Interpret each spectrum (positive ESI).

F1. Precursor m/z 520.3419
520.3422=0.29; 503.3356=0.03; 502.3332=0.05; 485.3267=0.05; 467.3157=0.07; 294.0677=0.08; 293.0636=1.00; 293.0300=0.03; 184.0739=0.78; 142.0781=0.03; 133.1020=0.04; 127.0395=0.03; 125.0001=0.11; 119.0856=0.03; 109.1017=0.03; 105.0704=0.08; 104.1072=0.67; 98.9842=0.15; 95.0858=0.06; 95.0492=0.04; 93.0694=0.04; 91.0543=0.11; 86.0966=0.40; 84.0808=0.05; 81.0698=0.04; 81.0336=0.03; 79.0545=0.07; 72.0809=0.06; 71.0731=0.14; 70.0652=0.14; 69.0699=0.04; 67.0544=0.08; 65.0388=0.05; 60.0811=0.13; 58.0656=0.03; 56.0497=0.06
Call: Lipid: LPC 18:2 (C26H50NO7P, [M+H]+). Eluted at 6.6 min. Collision energy 53.
Peak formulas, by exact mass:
- 520.3422: precursor
- 184.0739: C5H15NO4P+
- 133.1020: C10H13+
- 125.0001: C2H6O4P+
- 105.0704: C8H9+
- 104.1072: C5H14NO+
- 98.9842: H4O4P+
- 95.0858: C7H11+
- 95.0492: C6H7O+
- 93.0694: C7H9+
- 91.0543: C7H7+
- 86.0966: C5H12N+
- 84.0808: C5H10N+
- 79.0545: C6H7+
- 72.0809: C4H10N+
- 70.0652: C4H8N+
- 67.0544: C5H7+
- 65.0388: C5H5+
- 60.0811: C3H10N+
- 56.0497: C3H6N+

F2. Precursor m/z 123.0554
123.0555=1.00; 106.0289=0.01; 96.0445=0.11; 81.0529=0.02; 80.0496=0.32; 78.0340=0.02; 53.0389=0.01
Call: Putatively Nicotinamide (C6H6N2O, [M+H]+): NC(=O)c1cccnc1. Eluted at 6.3 min. Collision energy 53.
Peak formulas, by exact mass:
- 123.0555: precursor
- 106.0289: C6H4NO+ (NH3 lost)
- 96.0445: C5H6NO+ (HCN lost)
- 80.0496: C5H6N+ (HNCO lost)
- 78.0340: C5H4N+ (CH3NO lost)
- 53.0389: C4H5+ (C2H2N2O lost)

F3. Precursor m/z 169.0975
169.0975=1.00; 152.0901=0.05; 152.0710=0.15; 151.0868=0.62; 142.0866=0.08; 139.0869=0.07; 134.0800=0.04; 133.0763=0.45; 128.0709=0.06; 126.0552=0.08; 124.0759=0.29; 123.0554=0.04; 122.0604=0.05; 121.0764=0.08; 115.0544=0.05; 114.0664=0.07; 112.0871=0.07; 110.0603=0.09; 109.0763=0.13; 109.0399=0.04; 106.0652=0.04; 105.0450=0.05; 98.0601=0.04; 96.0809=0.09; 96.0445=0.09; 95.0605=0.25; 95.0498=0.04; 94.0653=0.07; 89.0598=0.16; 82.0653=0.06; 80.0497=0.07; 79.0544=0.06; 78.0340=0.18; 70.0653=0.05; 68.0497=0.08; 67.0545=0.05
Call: C8H13N2O2+; most likely C8H12N2O2 as [M+H]+. No structure assigned. Confidence 0.85. Eluted at 6.2 min. Collision energy 53.
Peak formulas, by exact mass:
- 169.0975: precursor
- 152.0710: C8H10NO2+ (NH3 lost)
- 151.0868: C8H11N2O+ (H2O lost)
- 142.0866: C7H12NO2+ (HCN lost)
- 139.0869: C7H11N2O+ (CH2O lost)
- 133.0763: C8H9N2+ (2 H2O lost)
- 128.0709: C6H10NO2+ (C2H3N lost)
- 126.0552: C6H8NO2+ (C2H5N lost)
- 124.0759: C7H10NO+ (CH3NO lost)
- 123.0554: C6H7N2O+ (C2H6O lost)
- 122.0604: C7H8NO+ (CH5NO lost)
- 121.0764: C7H9N2+ (CH4O2 lost)
- 110.0603: C6H8NO+ (C2H5NO lost)
- 109.0763: C6H9N2+ (C2H4O2 lost)
- 109.0399: C5H5N2O+ (C3H8O lost)
- 106.0652: C7H8N+ (CH5NO2 lost)
- 105.0450: C6H5N2+ (C2H8O2 lost)
- 98.0601: C5H8NO+ (C3H5NO lost)
- 96.0809: C6H10N+ (C2H3NO2 lost)
- 96.0445: C5H6NO+ (C3H7NO lost)
- 95.0605: C5H7N2+ (C3H6O2 lost)
- 95.0498: C6H7O+ (C2H6N2O lost)
- 94.0653: C6H8N+ (C2H5NO2 lost)
- 82.0653: C5H8N+ (C3H5NO2 lost)
- 80.0497: C5H6N+ (C3H7NO2 lost)
- 79.0544: C6H7+ (C2H6N2O2 lost)
- 78.0340: C5H4N+ (C3H9NO2 lost)
- 70.0653: C4H8N+ (C4H5NO2 lost)
- 68.0497: C4H6N+
- 67.0545: C5H7+
Possible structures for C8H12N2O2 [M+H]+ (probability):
- 2-[5-(2-hydroxyethyl)pyrazin-2-yl]ethanol, OCCc1cnc(CCO)cn1: 15%
- not listed: 85%

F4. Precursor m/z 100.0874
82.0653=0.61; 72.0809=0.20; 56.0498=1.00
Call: C4H10N3+; most likely C4H9N3 as [M+H]+. No structure assigned. Confidence 0.98. Eluted at 6.6 min. Collision energy 53.
Peak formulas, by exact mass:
- 56.0498: C3H6N+ (CH4N2 lost)

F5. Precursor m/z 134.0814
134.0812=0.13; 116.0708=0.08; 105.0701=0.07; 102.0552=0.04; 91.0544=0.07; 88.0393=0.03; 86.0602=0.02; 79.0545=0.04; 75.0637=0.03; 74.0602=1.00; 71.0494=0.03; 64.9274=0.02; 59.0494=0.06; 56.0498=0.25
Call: C5H12NO3+; most likely C5H11NO3 as [M+H]+. No structure assigned. Confidence 0.95. Eluted at 6.5 min. Collision energy 53.
Peak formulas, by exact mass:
- 134.0812: precursor
- 116.0708: C5H10NO2+ (H2O lost)
- 102.0552: C4H8NO2+ (CH4O lost)
- 74.0602: C3H8NO+ (C2H4O2 lost)
- 59.0494: C3H7O+ (C2H5NO2 lost)
- 56.0498: C3H6N+ (C2H6O3 lost)
Possible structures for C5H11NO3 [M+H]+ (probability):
- methyl (2S)-2-amino-4-hydroxybutanoate, COC(=O)C(N)CCO (in silico): 13%
- methyl (2S,3S)-2-amino-3-hydroxybutanoate, COC(=O)C(N)C(C)O: 5%
- not listed: 82%

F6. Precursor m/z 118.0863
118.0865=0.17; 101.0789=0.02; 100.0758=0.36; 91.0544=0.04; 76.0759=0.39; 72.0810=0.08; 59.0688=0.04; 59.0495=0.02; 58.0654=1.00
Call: The ion is C5H12NO2+. Confidence 1.00. Eluted at 6.3 min. Collision energy 53.
Peak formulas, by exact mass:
- 118.0865: precursor
- 100.0758: C5H10NO+ (H2O lost)
- 76.0759: C3H10NO+ (C2H2O lost)
- 72.0810: C4H10N+ (CH2O2 lost)
- 58.0654: C3H8N+ (C2H4O2 lost)

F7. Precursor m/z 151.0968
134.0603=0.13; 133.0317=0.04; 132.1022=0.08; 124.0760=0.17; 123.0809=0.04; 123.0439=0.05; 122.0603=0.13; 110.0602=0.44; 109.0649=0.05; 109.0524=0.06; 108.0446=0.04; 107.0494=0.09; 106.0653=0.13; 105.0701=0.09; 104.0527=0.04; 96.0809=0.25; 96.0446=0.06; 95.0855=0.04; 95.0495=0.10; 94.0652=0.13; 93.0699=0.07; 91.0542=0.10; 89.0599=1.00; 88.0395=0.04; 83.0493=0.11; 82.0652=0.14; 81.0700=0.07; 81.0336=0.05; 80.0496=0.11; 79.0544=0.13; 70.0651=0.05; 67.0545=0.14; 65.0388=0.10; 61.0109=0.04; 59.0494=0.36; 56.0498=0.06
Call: The ion is C6H15O4+. Confidence 0.99. Eluted at 6.1 min. Collision energy 53.
Peak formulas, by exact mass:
- 89.0599: C4H9O2+ (C2H6O2 lost)
- 83.0493: C5H7O+ (CH8O3 lost)
- 81.0336: C5H5O+ (CH10O3 lost)
- 79.0544: C6H7+ (H8O4 lost)
- 67.0545: C5H7+ (CH8O4 lost)
- 65.0388: C5H5+ (CH10O4 lost)
- 59.0494: C3H7O+ (C3H8O3 lost)
Possible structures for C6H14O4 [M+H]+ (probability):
- Triethylene glycol, OCCOCCOCCO: 28%
- not listed: 72%

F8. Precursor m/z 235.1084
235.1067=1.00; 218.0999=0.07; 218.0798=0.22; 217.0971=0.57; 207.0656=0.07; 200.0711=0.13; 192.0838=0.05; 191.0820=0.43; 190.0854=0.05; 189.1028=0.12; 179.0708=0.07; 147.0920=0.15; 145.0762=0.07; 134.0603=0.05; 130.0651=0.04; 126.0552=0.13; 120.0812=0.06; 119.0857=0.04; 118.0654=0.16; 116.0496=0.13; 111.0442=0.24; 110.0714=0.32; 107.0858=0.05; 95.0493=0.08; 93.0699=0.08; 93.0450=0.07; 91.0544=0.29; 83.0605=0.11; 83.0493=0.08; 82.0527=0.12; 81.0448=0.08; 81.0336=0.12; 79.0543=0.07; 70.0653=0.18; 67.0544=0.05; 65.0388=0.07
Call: The ion is C12H15N2O3+. Confidence 0.98. Eluted at 6.5 min. Collision energy 53.
Peak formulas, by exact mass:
- 235.1067: precursor
- 217.0971: C12H13N2O2+ (H2O lost)
- 200.0711: C12H10NO2+ (H2O + NH3 lost)
- 191.0820: C10H11N2O2+ (C2H4O lost)
- 189.1028: C11H13N2O+ (CH2O2 lost)
- 179.0708: C10H11O3+ (C2H4N2 lost)
- 147.0920: C9H11N2+ (C3H4O3 lost)
- 145.0762: C9H9N2+ (C3H6O3 lost)
- 134.0603: C8H8NO+
- 130.0651: C9H8N+
- 126.0552: C6H8NO2+
- 120.0812: C8H10N+
- 119.0857: C9H11+
- 118.0654: C8H8N+
- 116.0496: C8H6N+
- 111.0442: C6H7O2+
- 107.0858: C8H11+
- 95.0493: C6H7O+
- 93.0699: C7H9+
- 93.0450: C5H5N2+
- 91.0544: C7H7+
- 83.0605: C4H7N2+
- 83.0493: C5H7O+
- 81.0448: C4H5N2+
- 81.0336: C5H5O+
- 79.0543: C6H7+
- 70.0653: C4H8N+
- 67.0544: C5H7+
- 65.0388: C5H5+

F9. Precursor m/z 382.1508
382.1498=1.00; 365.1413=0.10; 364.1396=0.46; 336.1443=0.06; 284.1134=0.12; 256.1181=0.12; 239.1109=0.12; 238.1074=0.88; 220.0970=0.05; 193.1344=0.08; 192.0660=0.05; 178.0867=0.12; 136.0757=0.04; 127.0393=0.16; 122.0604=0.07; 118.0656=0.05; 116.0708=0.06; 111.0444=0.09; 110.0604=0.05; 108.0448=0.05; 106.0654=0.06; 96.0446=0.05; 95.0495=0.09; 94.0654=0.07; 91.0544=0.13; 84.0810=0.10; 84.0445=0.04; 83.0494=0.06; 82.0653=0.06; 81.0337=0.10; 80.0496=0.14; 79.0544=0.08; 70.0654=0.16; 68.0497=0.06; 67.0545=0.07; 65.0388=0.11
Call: C18H24NO8+; most likely C18H23NO8 as [M+H]+. No structure assigned. Confidence 0.86. Eluted at 6.2 min. Collision energy 53.
Peak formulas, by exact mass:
- 382.1498: precursor
- 364.1396: C18H22NO7+ (H2O lost)
- 336.1443: C17H22NO6+ (CH2O2 lost)
- 284.1134: C13H18NO6+ (C5H6O2 lost)
- 256.1181: C12H18NO5+
- 238.1074: C12H16NO4+
- 220.0970: C12H14NO3+
- 192.0660: C10H10NO3+
- 178.0867: C10H12NO2+
- 136.0757: C8H10NO+
- 127.0393: C6H7O3+
- 122.0604: C7H8NO+
- 118.0656: C8H8N+
- 116.0708: C5H10NO2+
- 111.0444: C6H7O2+
- 110.0604: C6H8NO+
- 108.0448: C6H6NO+
- 106.0654: C7H8N+
- 96.0446: C5H6NO+
- 95.0495: C6H7O+
- 94.0654: C6H8N+
- 91.0544: C7H7+
- 84.0810: C5H10N+
- 84.0445: C4H6NO+
- 83.0494: C5H7O+
- 82.0653: C5H8N+
- 81.0337: C5H5O+
- 80.0496: C5H6N+
- 79.0544: C6H7+
- 70.0654: C4H8N+
- 68.0497: C4H6N+
- 67.0545: C5H7+
- 65.0388: C5H5+

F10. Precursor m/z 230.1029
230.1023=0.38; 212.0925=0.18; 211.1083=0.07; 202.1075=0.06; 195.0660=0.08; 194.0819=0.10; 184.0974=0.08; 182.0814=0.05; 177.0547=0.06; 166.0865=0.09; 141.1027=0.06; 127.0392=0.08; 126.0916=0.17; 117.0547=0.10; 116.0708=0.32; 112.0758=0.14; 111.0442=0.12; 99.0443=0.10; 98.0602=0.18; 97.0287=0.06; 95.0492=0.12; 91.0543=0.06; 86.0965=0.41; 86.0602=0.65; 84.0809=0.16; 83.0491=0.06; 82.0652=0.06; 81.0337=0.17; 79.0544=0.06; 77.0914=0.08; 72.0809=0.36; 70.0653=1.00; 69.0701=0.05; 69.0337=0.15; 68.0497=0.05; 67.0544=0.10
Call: The ion is C10H16NO5+. Confidence 0.99. Eluted at 6.3 min. Collision energy 53.
Peak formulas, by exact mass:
- 230.1023: precursor
- 212.0925: C10H14NO4+ (H2O lost)
- 202.1075: C9H16NO4+ (CO lost)
- 195.0660: C10H11O4+ (H2O + NH3 lost)
- 194.0819: C10H12NO3+ (2 H2O lost)
- 184.0974: C9H14NO3+ (CH2O2 lost)
- 182.0814: C9H12NO3+ (CH4O2 lost)
- 177.0547: C10H9O3+ (2 H2O + NH3 lost)
- 166.0865: C9H12NO2+ (CH2O2 + H2O lost)
- 127.0392: C6H7O3+
- 126.0916: C7H12NO+
- 117.0547: C5H9O3+
- 116.0708: C5H10NO2+
- 112.0758: C6H10NO+
- 111.0442: C6H7O2+
- 99.0443: C5H7O2+
- 98.0602: C5H8NO+
- 97.0287: C5H5O2+
- 95.0492: C6H7O+
- 91.0543: C7H7+
- 86.0965: C5H12N+
- 86.0602: C4H8NO+
- 84.0809: C5H10N+
- 83.0491: C5H7O+
- 82.0652: C5H8N+
- 81.0337: C5H5O+
- 79.0544: C6H7+
- 72.0809: C4H10N+
- 70.0653: C4H8N+
- 69.0701: C5H9+
- 69.0337: C4H5O+
- 68.0497: C4H6N+
- 67.0544: C5H7+

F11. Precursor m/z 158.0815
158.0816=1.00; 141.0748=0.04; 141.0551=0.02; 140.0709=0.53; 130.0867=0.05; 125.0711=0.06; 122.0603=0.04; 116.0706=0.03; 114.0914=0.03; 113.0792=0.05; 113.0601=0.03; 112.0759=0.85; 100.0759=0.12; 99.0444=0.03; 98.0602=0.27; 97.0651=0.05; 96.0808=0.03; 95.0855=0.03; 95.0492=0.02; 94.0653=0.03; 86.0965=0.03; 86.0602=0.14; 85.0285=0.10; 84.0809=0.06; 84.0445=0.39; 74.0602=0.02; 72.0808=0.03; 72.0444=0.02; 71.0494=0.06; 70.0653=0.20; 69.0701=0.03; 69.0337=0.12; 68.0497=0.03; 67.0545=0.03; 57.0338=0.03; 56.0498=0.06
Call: C7H12NO3+; most likely C7H11NO3 as [M+H]+. No structure assigned. Confidence 0.84. Eluted at 6.2 min. Collision energy 53.
Peak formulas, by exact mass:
- 158.0816: precursor
- 140.0709: C7H10NO2+ (H2O lost)
- 130.0867: C6H12NO2+ (CO lost)
- 122.0603: C7H8NO+ (2 H2O lost)
- 116.0706: C5H10NO2+ (C2H2O lost)
- 112.0759: C6H10NO+ (CH2O2 lost)
- 100.0759: C5H10NO+ (C2H2O2 lost)
- 98.0602: C5H8NO+ (C2H4O2 lost)
- 97.0651: C6H9O+ (CH3NO2 lost)
- 94.0653: C6H8N+ (CH2O2 + H2O lost)
- 86.0602: C4H8NO+ (C3H4O2 lost)
- 85.0285: C4H5O2+ (C3H7NO lost)
- 84.0809: C5H10N+ (C2H2O3 lost)
- 84.0445: C4H6NO+ (C3H6O2 lost)
- 71.0494: C4H7O+ (C3H5NO2 lost)
- 70.0653: C4H8N+ (C3H4O3 lost)
- 69.0337: C4H5O+ (C3H7NO2 lost)
- 56.0498: C3H6N+
Possible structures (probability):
- 4-amino-6-hydroxy-5-oxoheptanoic acid, CC(O)C(=O)C(N)CCC(=O)O as [M+H-H2O]+: 7%
- 4-amino-5-oxohept-6-enoic acid, C=CC(=O)C(N)CCC(=O)O as [M+H]+: 4%
- not listed: 89%

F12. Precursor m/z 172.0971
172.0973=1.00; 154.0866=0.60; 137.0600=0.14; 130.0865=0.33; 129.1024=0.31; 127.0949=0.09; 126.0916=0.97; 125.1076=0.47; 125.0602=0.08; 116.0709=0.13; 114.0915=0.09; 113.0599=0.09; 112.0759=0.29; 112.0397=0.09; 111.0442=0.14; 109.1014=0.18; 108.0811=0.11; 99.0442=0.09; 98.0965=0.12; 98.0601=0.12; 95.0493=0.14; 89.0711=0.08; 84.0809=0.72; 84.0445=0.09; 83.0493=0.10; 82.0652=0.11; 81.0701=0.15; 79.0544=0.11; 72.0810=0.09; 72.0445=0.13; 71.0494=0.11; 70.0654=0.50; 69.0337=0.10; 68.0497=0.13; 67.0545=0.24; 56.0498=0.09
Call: C8H14NO3+; most likely C8H13NO3 as [M+H]+. No structure assigned. Confidence 0.84. Eluted at 6.4 min. Collision energy 53.
Peak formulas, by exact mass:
- 172.0973: precursor
- 154.0866: C8H12NO2+ (H2O lost)
- 137.0600: C8H9O2+ (H2O + NH3 lost)
- 130.0865: C6H12NO2+ (C2H2O lost)
- 126.0916: C7H12NO+ (CH2O2 lost)
- 125.0602: C7H9O2+ (CH5NO lost)
- 116.0709: C5H10NO2+ (C3H4O lost)
- 114.0915: C6H12NO+ (C2H2O2 lost)
- 113.0599: C6H9O2+ (C2H5NO lost)
- 112.0759: C6H10NO+ (C2H4O2 lost)
- 112.0397: C5H6NO2+ (C3H8O lost)
- 111.0442: C6H7O2+ (C2H7NO lost)
- 108.0811: C7H10N+ (CH2O2 + H2O lost)
- 99.0442: C5H7O2+ (C3H7NO lost)
- 98.0965: C6H12N+ (C2H2O3 lost)
- 98.0601: C5H8NO+ (C3H6O2 lost)
- 95.0493: C6H7O+ (C2H7NO2 lost)
- 84.0809: C5H10N+ (C3H4O3 lost)
- 84.0445: C4H6NO+ (C4H8O2 lost)
- 83.0493: C5H7O+ (C3H7NO2 lost)
- 82.0652: C5H8N+ (C3H6O3 lost)
- 81.0701: C6H9+ (C2H5NO3 lost)
- 79.0544: C6H7+ (C2H7NO3 lost)
- 72.0810: C4H10N+
- 72.0445: C3H6NO+
- 71.0494: C4H7O+
- 70.0654: C4H8N+
- 69.0337: C4H5O+
- 68.0497: C4H6N+
- 67.0545: C5H7+
- 56.0498: C3H6N+

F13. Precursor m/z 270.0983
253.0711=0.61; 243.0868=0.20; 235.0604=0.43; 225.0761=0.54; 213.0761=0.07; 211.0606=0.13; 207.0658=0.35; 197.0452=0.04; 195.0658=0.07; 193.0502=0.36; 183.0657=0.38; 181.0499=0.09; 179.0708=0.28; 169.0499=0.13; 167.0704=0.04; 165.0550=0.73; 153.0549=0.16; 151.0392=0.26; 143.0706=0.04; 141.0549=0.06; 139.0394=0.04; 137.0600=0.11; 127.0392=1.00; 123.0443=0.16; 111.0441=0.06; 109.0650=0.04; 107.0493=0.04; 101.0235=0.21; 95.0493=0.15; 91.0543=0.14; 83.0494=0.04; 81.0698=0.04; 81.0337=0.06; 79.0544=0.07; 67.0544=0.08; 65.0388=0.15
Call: The ion is C12H16NO6+. Another ion of the same compound would help confirm this. Confidence 0.95. Eluted at 6.6 min. Collision energy 53.
Peak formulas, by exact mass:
- 253.0711: C12H13O6+ (NH3 lost)
- 243.0868: C11H15O6+ (HCN lost)
- 235.0604: C12H11O5+ (H2O + NH3 lost)
- 225.0761: C11H13O5+ (CH3NO lost)
- 213.0761: C10H13O5+ (C2H3NO lost)
- 211.0606: C10H11O5+ (C2H5NO lost)
- 207.0658: C11H11O4+ (CH5NO2 lost)
- 197.0452: C9H9O5+ (C3H7NO lost)
- 195.0658: C10H11O4+ (C2H5NO2 lost)
- 193.0502: C10H9O4+ (C2H7NO2 lost)
- 183.0657: C9H11O4+ (C3H5NO2 lost)
- 181.0499: C9H9O4+ (C3H7NO2 lost)
- 179.0708: C10H11O3+ (C2H5NO3 lost)
- 169.0499: C8H9O4+
- 165.0550: C9H9O3+
- 153.0549: C8H9O3+
- 151.0392: C8H7O3+
- 143.0706: C7H11O3+
- 141.0549: C7H9O3+
- 139.0394: C7H7O3+
- 137.0600: C8H9O2+
- 127.0392: C6H7O3+
- 123.0443: C7H7O2+
- 111.0441: C6H7O2+
- 109.0650: C7H9O+
- 101.0235: C4H5O3+
- 95.0493: C6H7O+
- 91.0543: C7H7+
- 81.0337: C5H5O+
- 79.0544: C6H7+
- 67.0544: C5H7+
- 65.0388: C5H5+

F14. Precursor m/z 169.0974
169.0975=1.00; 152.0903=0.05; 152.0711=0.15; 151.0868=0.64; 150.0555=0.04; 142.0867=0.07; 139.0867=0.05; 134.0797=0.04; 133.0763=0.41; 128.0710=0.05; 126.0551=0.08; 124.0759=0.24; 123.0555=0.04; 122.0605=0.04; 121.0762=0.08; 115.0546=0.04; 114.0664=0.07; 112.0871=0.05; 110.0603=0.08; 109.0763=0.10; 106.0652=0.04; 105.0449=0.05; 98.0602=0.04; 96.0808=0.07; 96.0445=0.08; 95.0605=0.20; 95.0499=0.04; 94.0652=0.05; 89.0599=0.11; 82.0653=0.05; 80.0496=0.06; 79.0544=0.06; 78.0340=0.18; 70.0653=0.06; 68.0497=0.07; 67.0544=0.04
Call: C8H13N2O2+; most likely C8H12N2O2 as [M+H]+. No structure assigned. Confidence 0.85. Eluted at 6.6 min. Collision energy 53.
Peak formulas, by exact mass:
- 169.0975: precursor
- 152.0711: C8H10NO2+ (NH3 lost)
- 151.0868: C8H11N2O+ (H2O lost)
- 142.0867: C7H12NO2+ (HCN lost)
- 139.0867: C7H11N2O+ (CH2O lost)
- 133.0763: C8H9N2+ (2 H2O lost)
- 128.0710: C6H10NO2+ (C2H3N lost)
- 126.0551: C6H8NO2+ (C2H5N lost)
- 124.0759: C7H10NO+ (CH3NO lost)
- 123.0555: C6H7N2O+ (C2H6O lost)
- 122.0605: C7H8NO+ (CH5NO lost)
- 121.0762: C7H9N2+ (CH4O2 lost)
- 110.0603: C6H8NO+ (C2H5NO lost)
- 109.0763: C6H9N2+ (C2H4O2 lost)
- 106.0652: C7H8N+ (CH5NO2 lost)
- 105.0449: C6H5N2+ (C2H8O2 lost)
- 98.0602: C5H8NO+ (C3H5NO lost)
- 96.0808: C6H10N+ (C2H3NO2 lost)
- 96.0445: C5H6NO+ (C3H7NO lost)
- 95.0605: C5H7N2+ (C3H6O2 lost)
- 95.0499: C6H7O+ (C2H6N2O lost)
- 94.0652: C6H8N+ (C2H5NO2 lost)
- 82.0653: C5H8N+ (C3H5NO2 lost)
- 80.0496: C5H6N+ (C3H7NO2 lost)
- 79.0544: C6H7+ (C2H6N2O2 lost)
- 78.0340: C5H4N+ (C3H9NO2 lost)
- 70.0653: C4H8N+ (C4H5NO2 lost)
- 68.0497: C4H6N+
- 67.0544: C5H7+
Possible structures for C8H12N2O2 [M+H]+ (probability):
- 2-[5-(2-hydroxyethyl)pyrazin-2-yl]ethanol, OCCc1cnc(CCO)cn1: 15%
- not listed: 85%

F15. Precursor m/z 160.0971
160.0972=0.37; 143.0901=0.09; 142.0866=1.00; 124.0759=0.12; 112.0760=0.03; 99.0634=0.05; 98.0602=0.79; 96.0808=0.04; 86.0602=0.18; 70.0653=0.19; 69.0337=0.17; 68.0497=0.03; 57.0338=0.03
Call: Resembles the [M+H]+ spectrum of N-methyldeoxynojirimycin (CN1CC(O)C(O)C(O)C1CO, m/z 178.1074); the precursor differs by -H2O. 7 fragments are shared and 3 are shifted. That gives C7H14NO3+. The scaffold is a hypothesis. Eluted at 6.5 min. Collision energy 53.
Peak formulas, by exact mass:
- 160.0972: precursor
- 142.0866: C7H12NO2+ (H2O lost)
- 124.0759: C7H10NO+ (2 H2O lost)
- 112.0760: C6H10NO+ (CH4O2 lost)
- 98.0602: C5H8NO+ (C2H6O2 lost)
- 96.0808: C6H10N+ (CH2O2 + H2O lost)
- 86.0602: C4H8NO+ (C3H6O2 lost)
- 70.0653: C4H8N+ (C3H6O3 lost)
- 69.0337: C4H5O+ (C3H9NO2 lost)
- 68.0497: C4H6N+ (C3H8O3 lost)
- 57.0338: C3H5O+

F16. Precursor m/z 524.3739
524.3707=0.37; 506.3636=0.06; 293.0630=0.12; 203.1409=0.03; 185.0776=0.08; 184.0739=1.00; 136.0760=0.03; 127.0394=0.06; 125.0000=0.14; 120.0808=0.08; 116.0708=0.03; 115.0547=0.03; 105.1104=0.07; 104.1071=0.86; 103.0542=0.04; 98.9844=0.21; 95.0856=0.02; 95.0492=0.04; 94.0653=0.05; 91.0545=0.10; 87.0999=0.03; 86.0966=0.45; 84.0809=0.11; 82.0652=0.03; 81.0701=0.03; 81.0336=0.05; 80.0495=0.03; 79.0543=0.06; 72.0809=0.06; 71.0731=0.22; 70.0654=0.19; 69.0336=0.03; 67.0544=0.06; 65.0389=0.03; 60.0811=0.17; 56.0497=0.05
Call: [M+H]+ of LPC 18:0, C26H54NO7P (rule-based lipid annotation). Eluted at 6.4 min. Collision energy 53.
Peak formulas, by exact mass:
- 524.3707: precursor
- 184.0739: C5H15NO4P+
- 127.0394: C6H7O3+
- 125.0000: C2H6O4P+
- 120.0808: C8H10N+
- 104.1071: C5H14NO+
- 103.0542: C8H7+
- 98.9844: H4O4P+
- 95.0492: C6H7O+
- 94.0653: C6H8N+
- 91.0545: C7H7+
- 86.0966: C5H12N+
- 84.0809: C5H10N+
- 81.0336: C5H5O+
- 79.0543: C6H7+
- 72.0809: C4H10N+
- 70.0654: C4H8N+
- 67.0544: C5H7+
- 60.0811: C3H10N+
- 56.0497: C3H6N+

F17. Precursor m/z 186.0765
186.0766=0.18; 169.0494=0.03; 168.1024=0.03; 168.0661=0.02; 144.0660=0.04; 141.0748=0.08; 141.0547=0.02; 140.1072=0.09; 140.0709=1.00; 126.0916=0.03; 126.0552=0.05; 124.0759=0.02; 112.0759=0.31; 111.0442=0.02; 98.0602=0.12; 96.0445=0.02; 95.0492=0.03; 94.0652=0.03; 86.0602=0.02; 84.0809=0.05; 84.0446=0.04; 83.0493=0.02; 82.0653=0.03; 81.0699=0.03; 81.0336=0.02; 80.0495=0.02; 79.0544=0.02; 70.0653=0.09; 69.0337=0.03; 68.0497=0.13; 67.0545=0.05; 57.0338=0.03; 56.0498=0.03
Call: The ion is C8H12NO4+. Confidence 1.00. Eluted at 6.4 min. Collision energy 53.
Peak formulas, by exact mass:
- 186.0766: precursor
- 140.0709: C7H10NO2+ (CH2O2 lost)
- 126.0552: C6H8NO2+ (C2H4O2 lost)
- 112.0759: C6H10NO+ (C2H2O3 lost)
- 98.0602: C5H8NO+ (C3H4O3 lost)
- 84.0809: C5H10N+
- 84.0446: C4H6NO+
- 70.0653: C4H8N+
- 68.0497: C4H6N+
- 67.0545: C5H7+
Possible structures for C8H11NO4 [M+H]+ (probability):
- 1-(2-oxopropanoyl)pyrrolidine-2-carboxylic acid, CC(=O)C(=O)N1CCCC1C(=O)O: 23%
- not listed: 77%

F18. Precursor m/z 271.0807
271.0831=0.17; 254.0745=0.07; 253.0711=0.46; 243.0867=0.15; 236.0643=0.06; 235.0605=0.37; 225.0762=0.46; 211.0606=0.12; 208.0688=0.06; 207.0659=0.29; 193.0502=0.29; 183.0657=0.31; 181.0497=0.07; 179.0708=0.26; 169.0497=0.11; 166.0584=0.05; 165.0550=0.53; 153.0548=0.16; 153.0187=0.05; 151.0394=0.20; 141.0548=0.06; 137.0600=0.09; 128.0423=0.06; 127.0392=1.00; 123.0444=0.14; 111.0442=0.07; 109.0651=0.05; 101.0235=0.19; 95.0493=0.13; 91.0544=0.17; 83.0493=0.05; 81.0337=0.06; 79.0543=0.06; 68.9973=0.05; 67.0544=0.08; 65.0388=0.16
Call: C12H15O7+; most likely C12H14O7 as [M+H]+. No structure assigned. Confidence 0.73. Eluted at 6.5 min. Collision energy 53.
Peak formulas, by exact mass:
- 271.0831: precursor
- 253.0711: C12H13O6+ (H2O lost)
- 243.0867: C11H15O6+ (CO lost)
- 235.0605: C12H11O5+ (2 H2O lost)
- 225.0762: C11H13O5+ (CH2O2 lost)
- 211.0606: C10H11O5+ (C2H4O2 lost)
- 207.0659: C11H11O4+ (CH2O2 + H2O lost)
- 193.0502: C10H9O4+ (C2H6O3 lost)
- 183.0657: C9H11O4+ (C3H4O3 lost)
- 181.0497: C9H9O4+ (C3H6O3 lost)
- 179.0708: C10H11O3+ (C2H4O4 lost)
- 169.0497: C8H9O4+
- 165.0550: C9H9O3+
- 153.0548: C8H9O3+
- 153.0187: C7H5O4+
- 151.0394: C8H7O3+
- 141.0548: C7H9O3+
- 137.0600: C8H9O2+
- 127.0392: C6H7O3+
- 123.0444: C7H7O2+
- 111.0442: C6H7O2+
- 109.0651: C7H9O+
- 101.0235: C4H5O3+
- 95.0493: C6H7O+
- 91.0544: C7H7+
- 83.0493: C5H7O+
- 81.0337: C5H5O+
- 79.0543: C6H7+
- 68.9973: C3HO2+
- 67.0544: C5H7+
- 65.0388: C5H5+

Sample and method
Species named by the depositors: Mus musculus
Instrument: Thermo Q Exactive Orbitrap
Sample: chromatography: HILIC; Merck SeQuant ZIC-pHILIC (150 x 2.1mm,5um); material: Feces
Project: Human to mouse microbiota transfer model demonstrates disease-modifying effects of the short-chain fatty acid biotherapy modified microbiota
